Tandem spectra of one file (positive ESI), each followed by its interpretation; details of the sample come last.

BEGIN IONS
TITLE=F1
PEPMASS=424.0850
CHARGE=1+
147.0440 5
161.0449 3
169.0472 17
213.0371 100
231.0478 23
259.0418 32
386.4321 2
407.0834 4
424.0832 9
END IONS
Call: C16H19NNaO11+; most likely C16H19NO11 as [M+Na]+. No structure assigned. Another ion of the same compound would help confirm this. Elutes at 148 s.
Peak formulas, by exact mass: 147.0440 C9H7O2+ | 169.0472 C6H10NaO4+ | 213.0371 C7H10NaO6+ | 231.0478 C7H12NaO7+ | 259.0418 C8H12NaO8+ | 424.0832 C16H19NNaO11+ precursor

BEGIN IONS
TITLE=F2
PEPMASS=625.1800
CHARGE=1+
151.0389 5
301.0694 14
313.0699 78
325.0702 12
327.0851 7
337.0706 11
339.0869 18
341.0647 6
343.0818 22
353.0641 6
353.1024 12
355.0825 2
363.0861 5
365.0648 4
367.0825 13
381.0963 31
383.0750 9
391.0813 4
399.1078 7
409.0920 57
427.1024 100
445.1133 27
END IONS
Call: Composition C28H33O16+; not identified further. Class: Flavonoids. Elutes at 153 s.
Peak formulas, by exact mass: 151.0389 C8H7O3+ | 313.0699 C17H13O6+ | 325.0702 C18H13O6+ | 327.0851 C18H15O6+ | 337.0706 C19H13O6+ | 339.0869 C19H15O6+ | 341.0647 C18H13O7+ | 343.0818 C18H15O7+ | 353.1024 C20H17O6+ | 367.0825 C20H15O7+ | 381.0963 C21H17O7+ | 383.0750 C20H15O8+ | 399.1078 C21H19O8+ | 427.1024 C22H19O9+ | 445.1133 C22H21O10+

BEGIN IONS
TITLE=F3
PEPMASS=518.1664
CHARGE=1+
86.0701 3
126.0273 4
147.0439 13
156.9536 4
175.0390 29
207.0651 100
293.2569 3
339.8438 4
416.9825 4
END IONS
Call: Composition C25H28NO11+; not identified further. Class: Organooxygen compounds. Elutes at 161 s.
Peak formulas, by exact mass: 147.0439 C9H7O2+ | 175.0390 C10H7O3+ | 207.0651 C11H11O4+

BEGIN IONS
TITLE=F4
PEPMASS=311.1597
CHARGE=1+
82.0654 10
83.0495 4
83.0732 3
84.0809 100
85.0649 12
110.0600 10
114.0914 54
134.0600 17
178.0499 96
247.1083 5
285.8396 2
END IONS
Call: Best ion formula, uncertain: C15H23N2O5+. Another ion of the same compound would help confirm this. Elutes at 162 s.
Peak formulas, by exact mass: 82.0654 C5H8N+ | 84.0809 C5H10N+ | 85.0649 C5H9O+ | 110.0600 C6H8NO+ | 114.0914 C6H12NO+ | 134.0600 C8H8NO+ | 178.0499 C9H8NO3+ | 247.1083 C13H15N2O3+ (loss of C2H8O2)

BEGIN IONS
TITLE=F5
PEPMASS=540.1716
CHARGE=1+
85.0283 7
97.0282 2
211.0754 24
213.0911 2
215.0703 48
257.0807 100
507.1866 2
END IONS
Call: C24H30NO13+; most likely C24H26O13 as [M+NH4]+. No structure assigned. Elutes at 164 s.
Peak formulas, by exact mass: 85.0283 C4H5O2+ | 211.0754 C14H11O2+ | 215.0703 C13H11O3+ | 257.0807 C15H13O4+

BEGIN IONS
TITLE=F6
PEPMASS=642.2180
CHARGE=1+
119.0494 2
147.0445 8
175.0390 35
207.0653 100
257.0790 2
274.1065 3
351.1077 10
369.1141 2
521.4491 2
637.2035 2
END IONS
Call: Composition C32H36NO13+; not identified further. Elutes at 166 s.
Peak formulas, by exact mass: 147.0445 C9H7O2+ | 175.0390 C10H7O3+ | 207.0653 C11H11O4+ | 351.1077 C17H19O8+

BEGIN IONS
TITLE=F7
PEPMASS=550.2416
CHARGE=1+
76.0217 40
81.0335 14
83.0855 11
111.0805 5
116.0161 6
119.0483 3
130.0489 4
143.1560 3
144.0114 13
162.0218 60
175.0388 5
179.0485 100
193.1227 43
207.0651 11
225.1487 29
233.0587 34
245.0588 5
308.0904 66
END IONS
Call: C23H40N3O10S+; most likely C23H39N3O10S as [M+H]+. No structure assigned. Class: Carboxylic acids and derivatives. Elutes at 171 s.
Peak formulas, by exact mass: 76.0217 C2H6NS+ | 81.0335 C5H5O+ | 83.0855 C6H11+ | 111.0805 C7H11O+ | 116.0161 C4H6NOS+ | 144.0114 C5H6NO2S+ | 162.0218 C5H8NO3S+ | 175.0388 C10H7O3+ | 193.1227 C12H17O2+ | 207.0651 C11H11O4+ | 225.1487 C13H21O3+ | 233.0587 C8H13N2O4S+ | 308.0904 C10H18N3O6S+

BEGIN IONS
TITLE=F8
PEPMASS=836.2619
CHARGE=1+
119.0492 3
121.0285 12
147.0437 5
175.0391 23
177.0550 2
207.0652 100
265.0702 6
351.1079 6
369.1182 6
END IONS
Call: C38H46NO20+; most likely C38H42O20 as [M+NH4]+. No structure assigned. Elutes at 172 s.
Peak formulas, by exact mass: 121.0285 C7H5O2+ | 147.0437 C9H7O2+ | 175.0391 C10H7O3+ | 207.0652 C11H11O4+ | 265.0702 C13H13O6+ | 351.1079 C17H19O8+ | 369.1182 C17H21O9+
Candidates for C38H42O20 [M+NH4]+, with the chance of each: 0.07 COc1cc(C=CC(=O)OCC2OC(OCC3OC(OC4=Cc5c(O)cc(O)cc5OC4c4ccc(O)c(O)c4)C(O)C(O)C3O)C(O)C(O)C2O)cc(OC)c1O | 0.05 COc1cc(C=CC(=O)OC2C(COC3OC(CO)C(O)C(O)C3O)OC(OC3=Cc4c(O)cc(O)cc4OC3c3ccc(O)c(O)c3)C(O)C2O)cc(OC)c1O | 0.88 other

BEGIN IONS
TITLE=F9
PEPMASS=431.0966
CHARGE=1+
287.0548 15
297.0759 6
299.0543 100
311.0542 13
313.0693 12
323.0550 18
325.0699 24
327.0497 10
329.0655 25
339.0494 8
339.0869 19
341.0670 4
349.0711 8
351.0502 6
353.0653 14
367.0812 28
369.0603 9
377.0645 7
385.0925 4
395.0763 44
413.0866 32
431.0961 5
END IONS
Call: Composition C21H19O10+; not identified further. Class: Flavonoids. Elutes at 174 s.
Peak formulas, by exact mass: 287.0548 C15H11O6+ | 297.0759 C17H13O5+ | 299.0543 C16H11O6+ | 311.0542 C17H11O6+ | 323.0550 C18H11O6+ | 325.0699 C18H13O6+ | 327.0497 C17H11O7+ | 329.0655 C17H13O7+ | 339.0494 C18H11O7+ (loss of C3H8O3) | 339.0869 C19H15O6+ (loss of C2H4O4) | 349.0711 C20H13O6+ (loss of CH6O4) | 351.0502 C19H11O7+ (loss of C2H8O3) | 353.0653 C19H13O7+ (loss of C2H6O3) | 367.0812 C20H15O7+ (loss of CH2O2 + H2O) | 369.0603 C19H13O8+ (loss of C2H6O2) | 377.0645 C21H13O7+ (loss of 3 H2O) | 395.0763 C21H15O8+ (loss of 2 H2O) | 413.0866 C21H17O9+ (loss of H2O) | 431.0961 C21H19O10+ precursor

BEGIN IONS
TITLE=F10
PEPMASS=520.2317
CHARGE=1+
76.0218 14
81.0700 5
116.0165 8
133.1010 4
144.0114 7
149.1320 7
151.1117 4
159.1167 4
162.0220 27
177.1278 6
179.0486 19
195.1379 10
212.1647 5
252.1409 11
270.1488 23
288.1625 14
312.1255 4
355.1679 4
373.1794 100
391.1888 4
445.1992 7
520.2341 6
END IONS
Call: C22H38N3O9S+; most likely C22H37N3O9S as [M+H]+. No structure assigned. Class: Carboxylic acids and derivatives. Elutes at 174 s.
Peak formulas, by exact mass: 76.0218 C2H6NS+ | 81.0700 C6H9+ | 116.0165 C4H6NOS+ | 133.1010 C10H13+ | 144.0114 C5H6NO2S+ | 149.1320 C11H17+ | 159.1167 C12H15+ | 162.0220 C5H8NO3S+ | 177.1278 C12H17O+ | 195.1379 C12H19O2+ | 212.1647 C12H22NO2+ | 252.1409 C14H22NOS+ | 288.1625 C14H26NO3S+ | 312.1255 C15H22NO4S+ | 355.1679 C17H27N2O4S+ | 373.1794 C17H29N2O5S+ | 445.1992 C20H33N2O7S+ (loss of C2H5NO2) | 520.2341 C22H38N3O9S+ precursor

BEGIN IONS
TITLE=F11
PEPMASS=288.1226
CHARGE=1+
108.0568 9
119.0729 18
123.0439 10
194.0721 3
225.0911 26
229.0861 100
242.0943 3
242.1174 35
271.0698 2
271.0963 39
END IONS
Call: Composition C16H18NO4+; not identified further. Class: Benzene and substituted derivatives. Elutes at 176 s.
Peak formulas, by exact mass: 119.0729 C8H9N+• | 123.0439 C7H7O2+ | 225.0911 C15H13O2+ (loss of CH5NO2) | 229.0861 C14H13O3+ (loss of C2H5NO) | 242.1174 C15H16NO2+ (loss of CH2O2) | 271.0963 C16H15O4+ (loss of NH3)

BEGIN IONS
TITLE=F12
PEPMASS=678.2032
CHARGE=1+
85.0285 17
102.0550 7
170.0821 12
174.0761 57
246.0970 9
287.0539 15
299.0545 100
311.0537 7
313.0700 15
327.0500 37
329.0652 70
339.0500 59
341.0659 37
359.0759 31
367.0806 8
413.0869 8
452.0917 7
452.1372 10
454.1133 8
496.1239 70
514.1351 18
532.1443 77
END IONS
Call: C31H36NO16+; most likely C31H35NO16 as [M+H]+. No structure assigned. Elutes at 176 s.
Peak formulas, by exact mass: 85.0285 C4H5O2+ | 102.0550 C4H8NO2+ | 170.0821 C8H12NO3+ | 174.0761 C7H12NO4+ | 246.0970 C10H16NO6+ | 287.0539 C15H11O6+ | 299.0545 C16H11O6+ | 313.0700 C17H13O6+ | 327.0500 C17H11O7+ | 329.0652 C17H13O7+ | 339.0500 C18H11O7+ | 341.0659 C18H13O7+ | 359.0759 C18H15O8+ | 367.0806 C20H15O7+ | 413.0869 C21H17O9+ | 454.1133 C23H20NO9+ | 496.1239 C25H22NO10+ | 514.1351 C25H24NO11+ | 532.1443 C25H26NO12+

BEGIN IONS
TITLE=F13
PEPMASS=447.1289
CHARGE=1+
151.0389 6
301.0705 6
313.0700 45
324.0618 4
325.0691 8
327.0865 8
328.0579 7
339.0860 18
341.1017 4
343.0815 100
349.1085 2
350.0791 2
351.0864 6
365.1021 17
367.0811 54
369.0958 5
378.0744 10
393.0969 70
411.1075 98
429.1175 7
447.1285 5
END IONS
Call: Composition C22H23O10+; not identified further. Class: Flavonoids. Elutes at 181 s.
Peak formulas, by exact mass: 151.0389 C8H7O3+ | 301.0705 C16H13O6+ | 313.0700 C17H13O6+ | 327.0865 C18H15O6+ | 339.0860 C19H15O6+ | 343.0815 C18H15O7+ | 351.0864 C20H15O6+ (loss of C2H8O4) | 365.1021 C21H17O6+ (loss of CH6O4) | 367.0811 C20H15O7+ (loss of C2H8O3) | 369.0958 C20H17O7+ (loss of C2H6O3) | 393.0969 C22H17O7+ (loss of 3 H2O) | 411.1075 C22H19O8+ (loss of 2 H2O) | 429.1175 C22H21O9+ (loss of H2O) | 447.1285 C22H23O10+ precursor

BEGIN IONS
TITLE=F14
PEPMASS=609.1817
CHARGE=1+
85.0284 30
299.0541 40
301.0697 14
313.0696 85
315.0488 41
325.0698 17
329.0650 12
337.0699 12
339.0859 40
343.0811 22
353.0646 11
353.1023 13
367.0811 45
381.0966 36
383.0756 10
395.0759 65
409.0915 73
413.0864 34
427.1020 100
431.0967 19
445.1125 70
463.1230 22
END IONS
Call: C28H33O15+; most likely C28H32O15 as [M+H]+. No structure assigned. Elutes at 182 s.
Peak formulas, by exact mass: 85.0284 C4H5O2+ | 299.0541 C16H11O6+ | 301.0697 C16H13O6+ | 313.0696 C17H13O6+ | 315.0488 C16H11O7+ | 325.0698 C18H13O6+ | 329.0650 C17H13O7+ | 337.0699 C19H13O6+ | 339.0859 C19H15O6+ | 343.0811 C18H15O7+ | 353.0646 C19H13O7+ | 353.1023 C20H17O6+ | 367.0811 C20H15O7+ | 381.0966 C21H17O7+ | 383.0756 C20H15O8+ | 413.0864 C21H17O9+ | 427.1020 C22H19O9+ | 431.0967 C21H19O10+ | 445.1125 C22H21O10+ | 463.1230 C22H23O11+

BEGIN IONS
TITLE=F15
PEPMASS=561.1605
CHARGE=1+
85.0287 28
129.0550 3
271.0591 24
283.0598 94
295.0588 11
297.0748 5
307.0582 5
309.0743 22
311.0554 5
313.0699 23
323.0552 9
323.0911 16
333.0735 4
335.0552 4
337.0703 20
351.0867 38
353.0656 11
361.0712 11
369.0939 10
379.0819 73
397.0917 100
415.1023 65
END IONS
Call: cassiaoccidentalin A, CC1OC(c2c(O)cc3oc(-c4ccc(O)cc4)cc(=O)c3c2O)C(OC2OC(C)C(O)C(O)C2O)C(=O)C1O or a close isomer (C27H28O13, [M+H]+). Class: Flavonoids. Elutes at 189 s.
Peak formulas, by exact mass: 85.0287 C4H5O2+ | 271.0591 C15H11O5+ | 283.0598 C16H11O5+ | 297.0748 C17H13O5+ | 311.0554 C17H11O6+ | 313.0699 C17H13O6+ | 323.0552 C18H11O6+ | 323.0911 C19H15O5+ | 335.0552 C19H11O6+ | 337.0703 C19H13O6+ | 351.0867 C20H15O6+ | 353.0656 C19H13O7+ | 379.0819 C21H15O7+ | 397.0917 C21H17O8+ | 415.1023 C21H19O9+
Candidates for C27H28O13 [M+H]+, with the chance of each: 0.16 cassiaoccidentalin A, CC1OC(c2c(O)cc3oc(-c4ccc(O)cc4)cc(=O)c3c2O)C(OC2OC(C)C(O)C(O)C2O)C(=O)C1O | 0.04 CC1OC(c2c(O)cc(O)c3c(=O)cc(-c4ccc(O)cc4)oc23)C(OC2OC(C)C(O)C(O)C2O)C(=O)C1O | 0.80 other

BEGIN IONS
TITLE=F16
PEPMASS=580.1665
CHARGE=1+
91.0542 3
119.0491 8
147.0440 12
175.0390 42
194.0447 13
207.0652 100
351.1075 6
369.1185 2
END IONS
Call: C26H30NO14+; most likely C26H29NO14 as [M+H]+. No structure assigned. Class: Cinnamic acids and derivatives. Elutes at 191 s.
Peak formulas, by exact mass: 119.0491 C8H7O+ | 147.0440 C9H7O2+ | 175.0390 C10H7O3+ | 194.0447 C9H8NO4+ | 207.0652 C11H11O4+ | 351.1075 C17H19O8+

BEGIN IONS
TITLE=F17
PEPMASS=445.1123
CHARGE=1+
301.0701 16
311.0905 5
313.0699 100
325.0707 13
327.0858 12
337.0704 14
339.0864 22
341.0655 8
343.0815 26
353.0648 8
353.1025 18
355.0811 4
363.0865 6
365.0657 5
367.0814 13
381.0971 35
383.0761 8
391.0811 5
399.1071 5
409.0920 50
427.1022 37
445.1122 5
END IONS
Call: Composition C22H21O10+; not identified further. Class: Flavonoids. Elutes at 192 s.
Peak formulas, by exact mass: 301.0701 C16H13O6+ | 311.0905 C18H15O5+ | 313.0699 C17H13O6+ | 325.0707 C18H13O6+ | 327.0858 C18H15O6+ | 337.0704 C19H13O6+ | 339.0864 C19H15O6+ | 341.0655 C18H13O7+ | 343.0815 C18H15O7+ | 353.0648 C19H13O7+ (loss of C3H8O3) | 353.1025 C20H17O6+ (loss of C2H4O4) | 355.0811 C19H15O7+ (loss of C3H6O3) | 363.0865 C21H15O6+ (loss of CH6O4) | 365.0657 C20H13O7+ (loss of C2H8O3) | 367.0814 C20H15O7+ (loss of C2H6O3) | 381.0971 C21H17O7+ (loss of CH2O2 + H2O) | 383.0761 C20H15O8+ (loss of C2H6O2) | 391.0811 C22H15O7+ (loss of 3 H2O) | 399.1071 C21H19O8+ (loss of CH2O2) | 409.0920 C22H17O8+ (loss of 2 H2O) | 427.1022 C22H19O9+ (loss of H2O) | 445.1122 C22H21O10+ precursor

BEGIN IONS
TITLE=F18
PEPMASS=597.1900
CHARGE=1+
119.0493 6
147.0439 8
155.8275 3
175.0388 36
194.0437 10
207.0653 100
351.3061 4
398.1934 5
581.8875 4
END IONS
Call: C26H33N2O14+; most likely C26H29NO14 as [M+NH4]+. No structure assigned. Elutes at 193 s.
Peak formulas, by exact mass: 119.0493 C8H7O+ | 147.0439 C9H7O2+ | 175.0388 C10H7O3+ | 207.0653 C11H11O4+

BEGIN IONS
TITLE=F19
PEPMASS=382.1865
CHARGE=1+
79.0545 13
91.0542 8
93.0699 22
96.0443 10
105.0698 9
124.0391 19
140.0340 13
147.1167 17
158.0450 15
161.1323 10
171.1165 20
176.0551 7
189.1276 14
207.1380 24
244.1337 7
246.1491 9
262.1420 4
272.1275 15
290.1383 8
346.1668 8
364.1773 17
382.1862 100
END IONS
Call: Best ion formula, uncertain: C19H28NO7+. Elutes at 194 s.
Peak formulas, by exact mass: 79.0545 C6H7+ | 91.0542 C7H7+ | 93.0699 C7H9+ | 96.0443 C5H6NO+ | 105.0698 C8H9+ | 124.0391 C6H6NO2+ | 140.0340 C6H6NO3+ | 147.1167 C11H15+ | 158.0450 C6H8NO4+ | 161.1323 C12H17+ | 171.1165 C13H15+ | 176.0551 C6H10NO5+ | 189.1276 C13H17O+ | 207.1380 C13H19O2+ | 244.1337 C15H18NO2+ | 246.1491 C15H20NO2+ | 272.1275 C16H18NO3+ | 290.1383 C16H20NO4+ (loss of C3H8O3) | 382.1862 C19H28NO7+ precursor

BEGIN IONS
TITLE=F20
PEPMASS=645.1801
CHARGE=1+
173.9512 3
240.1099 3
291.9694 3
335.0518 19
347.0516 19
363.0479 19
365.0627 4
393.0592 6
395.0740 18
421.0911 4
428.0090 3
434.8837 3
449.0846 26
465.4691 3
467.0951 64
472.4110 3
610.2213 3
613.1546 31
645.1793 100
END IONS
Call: C29H34NaO15+; most likely C29H34O15 as [M+Na]+. No structure assigned. Class: Flavonoids. Elutes at 199 s.
Peak formulas, by exact mass: 335.0518 C17H12NaO6+ | 347.0516 C18H12NaO6+ | 363.0479 C18H12NaO7+ | 365.0627 C18H14NaO7+ | 393.0592 C19H14NaO8+ | 395.0740 C19H16NaO8+ | 421.0911 C21H18NaO8+ | 449.0846 C22H18NaO9+ | 467.0951 C22H20NaO10+ | 613.1546 C28H30NaO14+ (loss of CH4O) | 645.1793 C29H34NaO15+ precursor

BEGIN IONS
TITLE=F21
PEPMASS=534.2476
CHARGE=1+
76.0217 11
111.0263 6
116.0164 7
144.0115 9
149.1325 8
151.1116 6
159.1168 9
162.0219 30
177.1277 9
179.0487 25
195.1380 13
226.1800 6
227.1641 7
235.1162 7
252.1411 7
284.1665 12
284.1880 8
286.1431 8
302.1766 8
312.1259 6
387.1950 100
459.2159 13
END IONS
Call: C23H40N3O9S+; most likely C23H39N3O9S as [M+H]+. No structure assigned. Class: Carboxylic acids and derivatives. Elutes at 201 s.
Peak formulas, by exact mass: 76.0217 C2H6NS+ | 111.0263 C6H7S+ | 116.0164 C4H6NOS+ | 144.0115 C5H6NO2S+ | 149.1325 C11H17+ | 151.1116 C10H15O+ | 159.1168 C12H15+ | 162.0219 C5H8NO3S+ | 177.1277 C12H17O+ | 195.1380 C12H19O2+ | 226.1800 C13H24NO2+ | 227.1641 C13H23O3+ | 252.1411 C14H22NOS+ | 312.1259 C15H22NO4S+ | 387.1950 C18H31N2O5S+ | 459.2159 C21H35N2O7S+ (loss of C2H5NO2)

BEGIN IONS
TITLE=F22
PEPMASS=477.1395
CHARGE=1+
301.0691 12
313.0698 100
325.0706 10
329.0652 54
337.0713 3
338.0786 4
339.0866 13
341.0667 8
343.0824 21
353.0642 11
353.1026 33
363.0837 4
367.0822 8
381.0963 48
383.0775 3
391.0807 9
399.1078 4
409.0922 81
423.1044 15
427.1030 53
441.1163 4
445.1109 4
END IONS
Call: C23H25O11+; most likely C23H24O11 as [M+H]+. No structure assigned. Class: Flavonoids. Elutes at 202 s.
Peak formulas, by exact mass: 313.0698 C17H13O6+ | 325.0706 C18H13O6+ | 329.0652 C17H13O7+ | 339.0866 C19H15O6+ | 341.0667 C18H13O7+ | 343.0824 C18H15O7+ | 353.1026 C20H17O6+ | 367.0822 C20H15O7+ | 381.0963 C21H17O7+ (loss of C2H8O4) | 391.0807 C22H15O7+ (loss of CH10O4) | 409.0922 C22H17O8+ (loss of CH8O3) | 427.1030 C22H19O9+ (loss of CH6O2)

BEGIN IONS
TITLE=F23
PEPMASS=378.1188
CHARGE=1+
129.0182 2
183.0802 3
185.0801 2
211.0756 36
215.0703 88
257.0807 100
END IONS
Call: Ion C18H20NO8+; neutral C18H16O8, RDBE 11; structure open. Elutes at 203 s.
Peak formulas, by exact mass: 211.0756 C14H11O2+ | 215.0703 C13H11O3+ | 257.0807 C15H13O4+

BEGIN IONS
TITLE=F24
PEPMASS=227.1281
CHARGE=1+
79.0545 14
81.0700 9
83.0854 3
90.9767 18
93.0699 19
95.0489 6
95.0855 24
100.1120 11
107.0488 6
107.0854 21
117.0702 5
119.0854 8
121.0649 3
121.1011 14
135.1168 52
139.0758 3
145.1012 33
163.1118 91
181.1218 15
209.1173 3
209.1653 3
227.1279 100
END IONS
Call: Composition C12H19O4+; not identified further. Elutes at 203 s.
Peak formulas, by exact mass: 79.0545 C6H7+ | 81.0700 C6H9+ | 93.0699 C7H9+ | 95.0489 C6H7O+ | 95.0855 C7H11+ | 107.0488 C7H7O+ | 107.0854 C8H11+ | 117.0702 C9H9+ | 119.0854 C9H11+ | 121.1011 C9H13+ | 135.1168 C10H15+ (loss of C2H4O4) | 145.1012 C11H13+ (loss of CH6O4) | 163.1118 C11H15O+ (loss of CH2O2 + H2O) | 181.1218 C11H17O2+ (loss of CH2O2) | 227.1279 C12H19O4+ precursor

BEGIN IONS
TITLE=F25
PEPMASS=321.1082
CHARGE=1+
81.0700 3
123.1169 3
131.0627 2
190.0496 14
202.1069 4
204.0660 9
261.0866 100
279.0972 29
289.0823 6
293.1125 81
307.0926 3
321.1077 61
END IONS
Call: C15H17N2O6+; most likely C15H16N2O6 as [M+H]+. No structure assigned. Elutes at 206 s.
Peak formulas, by exact mass: 190.0496 C10H8NO3+ | 204.0660 C11H10NO3+ | 261.0866 C13H13N2O4+ (loss of C2H4O2) | 279.0972 C13H15N2O5+ (loss of C2H2O) | 289.0823 C14H13N2O5+ (loss of CH4O) | 293.1125 C14H17N2O5+ (loss of CO) | 321.1077 C15H17N2O6+ precursor

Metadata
Organism: Zea mays, Bacillus subtilis
Mass spectrometer: Q-Exactive
Preparation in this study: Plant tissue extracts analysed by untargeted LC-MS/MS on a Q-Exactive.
Material: sprout
Time: time point T3
Title: Corn Time Laps II
Repository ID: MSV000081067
